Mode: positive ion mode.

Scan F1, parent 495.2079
102.054,14[C4H8NO2+] 120.079,41[C8H10N+] 162.096,13 166.087,100[C9H12NO2+] 173.093,30[C7H13N2O3+] 186.141,14 197.092,40[C9H13N2O3+] 201.088,38[C8H13N2O4+] 207.076,28[C10H11N2O3+] 207.114,25[C11H15N2O2+] 215.098,28[C4H15N4O6+] 225.087,75[C10H13N2O4+] 235.111,36[C17H15O+] 253.119,86 254.119,14 292.150,15[C11H22N3O6+] 312.121,15 366.161,28
What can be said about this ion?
Likely formula C22H30N4O9 ([M+H]+, ion C22H31N4O9+). Class: Carboxylic acids and derivatives. (p = 0.93). Retention time: 177 s.
Candidates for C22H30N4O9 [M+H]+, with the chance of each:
  NC(CCC(=O)O)C(=O)N1CC(O)CC1C(=O)NC(CO)C(=O)NC(Cc1ccccc1)C(=O)O (in silico), p=12%
  none of these, p=88%

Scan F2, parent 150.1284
92.902,11 103.054,10 106.064,16[C7H8N+ (loss of C3H8)] 120.081,30[C8H10N+ (loss of C2H6)] 121.089,16 128.939,14 134.095,76[C9H12N+ (loss of CH4)] 134.117,14 134.942,12 135.105,100 135.138,5 136.104,16 137.012,6 148.114,17 150.126,42[precursor]
Identity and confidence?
Ion formula C10H16N+; adduct and structure open. (p = 1.00). Retention time: 193 s.

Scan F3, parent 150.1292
105.056,8 106.066,8[C7H8N+ (loss of C3H8)] 107.075,8 107.089,7 115.056,4 120.080,14[C8H10N+ (loss of C2H6)] 121.085,15 122.101,8 124.992,8 134.096,40[C9H12N+ (loss of CH4)] 134.942,7 135.104,100 136.110,19[C9H14N+ (loss of CH2)] 137.107,6 150.130,11
What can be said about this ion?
Ion formula C10H16N+; adduct and structure open. (p = 1.00). Retention time: 226 s.

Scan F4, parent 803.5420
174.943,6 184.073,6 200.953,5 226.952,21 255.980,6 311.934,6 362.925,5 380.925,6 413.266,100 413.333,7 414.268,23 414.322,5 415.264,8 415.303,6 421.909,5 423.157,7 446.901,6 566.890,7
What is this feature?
Ion formula C48H76NaO8+; adduct and structure open. (p = 0.92). Retention time: 555 s.

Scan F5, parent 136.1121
91.053,7[C7H7+ (loss of C2H7N)] 93.052,7 93.075,10 94.069,6 96.081,8[C6H10N+ (loss of C3H4)] 104.065,7 105.058,17 106.064,32[C7H8N+ (loss of C2H6)] 107.070,7 116.062,8 116.979,7 118.069,8 119.068,9 120.081,68[C8H10N+ (loss of CH4)] 121.089,100 122.090,9 134.095,31 136.112,20[precursor]
Identity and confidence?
Ion formula C9H14N+; adduct and structure open. Class: Pyridines and derivatives. (p = 1.00). Retention time: 574 s.

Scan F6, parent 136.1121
93.056,4 104.051,5 106.065,19[C7H8N+ (loss of C2H6)] 107.069,13 118.065,5 119.071,11 120.081,50[C8H10N+ (loss of CH4)] 121.089,100 122.066,6 122.091,12 123.082,4 133.085,5 134.096,10 136.111,22[precursor]
Best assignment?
Ion formula C9H14N+; adduct and structure open. (p = 1.00). Retention time: 606 s.

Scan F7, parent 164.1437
106.066,7[C7H8N+ (loss of C4H10)] 107.072,9 109.059,13 118.068,20 120.078,19 121.088,8 123.964,8 134.097,100[C9H12N+ (loss of C2H6)] 135.104,40 135.132,13 136.110,15 147.103,9 148.115,39 149.118,22 149.137,11 150.121,8 152.010,4 164.142,13[precursor]
Best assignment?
Likely formula C11H17N ([M+H]+, ion C11H18N+). (p = 0.96). Retention time: 694 s.

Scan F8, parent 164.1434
105.953,6 107.067,9 107.093,9 108.082,13[C7H10N+ (loss of C4H8)] 118.066,8 120.080,6[C8H10N+ (loss of C3H8)] 121.086,6 132.081,8 134.097,53[C9H12N+ (loss of C2H6)] 135.104,100 136.074,9 136.110,8 148.080,6 148.113,14[C10H14N+ (loss of CH4)] 149.118,22 150.129,7[C10H16N+ (loss of CH2)] 162.125,7 164.140,13
Best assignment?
Likely formula C11H17N ([M+H]+, ion C11H18N+). (p = 0.94). Retention time: 727 s.

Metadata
Study organism: Scleractinia
Instrument: maXis
Preparation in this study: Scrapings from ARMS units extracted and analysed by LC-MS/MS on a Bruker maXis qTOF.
Sample metadata: setting: coral reef with pH gradient, Papua New Guinea; material: ARMS unit scrapings; method: maXis qTOF LC-MS
Study: Papua New Guinea pH gradient ARMS
